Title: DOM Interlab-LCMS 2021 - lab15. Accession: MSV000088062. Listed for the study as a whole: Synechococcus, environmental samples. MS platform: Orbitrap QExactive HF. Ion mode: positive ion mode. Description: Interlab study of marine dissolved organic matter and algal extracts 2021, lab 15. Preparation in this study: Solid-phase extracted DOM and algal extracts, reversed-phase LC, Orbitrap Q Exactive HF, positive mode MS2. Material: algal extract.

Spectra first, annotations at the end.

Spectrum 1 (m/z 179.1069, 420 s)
179.107 100 C11H15O2+ (precursor)
161.096 8 C11H13O+ (loss of H2O)
155.969 1
151.112 2 C10H15O+ (loss of CO)
151.076 1 C9H11O2+ (loss of C2H4)
146.962 1
137.096 2 C9H13O+ (loss of C2H2O)
137.060 1 C8H9O2+ (loss of C3H6)
135.117 1 C10H15+ (loss of CO2)
133.101 13 C10H13+ (loss of CH2O2)
128.951 1
123.117 1 C9H15+ (loss of C2O2)
123.081 1 C8H11O+ (loss of C3H4O)
123.044 1 C7H7O2+ (loss of C4H8)
121.065 1 C8H9O+ (loss of C3H6O)
119.086 2 C9H11+ (loss of C2H4O2)
109.102 1 C8H13+ (loss of C3H2O2)
109.065 1 C7H9O+ (loss of C4H6O)
107.086 7 C8H11+ (loss of C3H4O2)
105.070 2 C8H9+ (loss of C3H6O2)
95.050 1 C6H7O+ (loss of C5H8O)
93.070 3 C7H9+ (loss of C4H6O2)
91.055 1 C7H7+ (loss of C4H8O2)
81.070 1
Spectrum 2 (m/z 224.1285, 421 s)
224.128 100 C12H18NO3+ (precursor)
221.163 1
221.152 1
206.154 2
206.118 1
206.081 1
201.070 1
196.133 1
178.159 1
178.123 1
165.055 32 C9H9O3+ (loss of C3H9N)
164.070 1
121.065 10 C8H9O+
119.049 1 C8H7O+
93.070 11 C7H9+
79.055 2 C6H7+
60.082 3 C3H10N+
58.066 4 C3H8N+
Spectrum 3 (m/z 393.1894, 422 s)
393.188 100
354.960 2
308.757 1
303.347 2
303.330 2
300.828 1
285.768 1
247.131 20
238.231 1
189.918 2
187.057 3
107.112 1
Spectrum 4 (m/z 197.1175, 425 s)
197.117 100 C11H17O3+ (precursor)
182.110 4
180.138 4
179.154 12
179.107 88 C11H15O2+ (loss of H2O)
173.985 7
169.101 8
169.066 3
162.050 3
161.096 21 C11H13O+ (loss of 2 H2O)
155.086 5
151.112 4 C10H15O+ (loss of CH2O2)
142.157 2
137.096 7 C9H13O+ (loss of C2H4O2)
137.060 5 C8H9O2+ (loss of C3H8O)
135.117 30 C10H15+ (loss of CH2O3)
133.101 21 C10H13+ (loss of CH2O2 + H2O)
109.066 3 C7H9O+ (loss of C4H8O2)
107.086 17 C8H11+ (loss of C3H6O3)
95.050 3 C6H7O+
93.070 4 C7H9+
85.935 3
74.904 3
51.081 3
Spectrum 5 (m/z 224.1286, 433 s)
224.128 100 C12H18NO3+ (precursor)
206.154 3
206.118 2 C12H16NO2+ (loss of H2O)
201.071 3
196.133 1
178.123 1
165.055 33 C9H9O3+ (loss of C3H9N)
164.108 1
121.065 11 C8H9O+
119.050 2 C8H7O+
93.070 11 C7H9+
91.055 1 C7H7+
79.055 3 C6H7+
70.066 1
60.082 2 C3H10N+
58.066 4 C3H8N+

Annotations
1 (179.1069): Composition C11H15O2+; not identified further.
2 (224.1285): Composition C12H18NO3+; not identified further. Estimated probability 1.00.
3 (393.1894): Not annotated.
4 (197.1175): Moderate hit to Loliolide, CC1(C)CC(O)CC2(C)OC(=O)C=C12; C11H16O3 as [M+H]+. The formula is firmer than the structure. (Organoheterocyclic compounds > Benzofurans)
5 (224.1286): Composition C12H18NO3+; not identified further. Estimated probability 1.00.
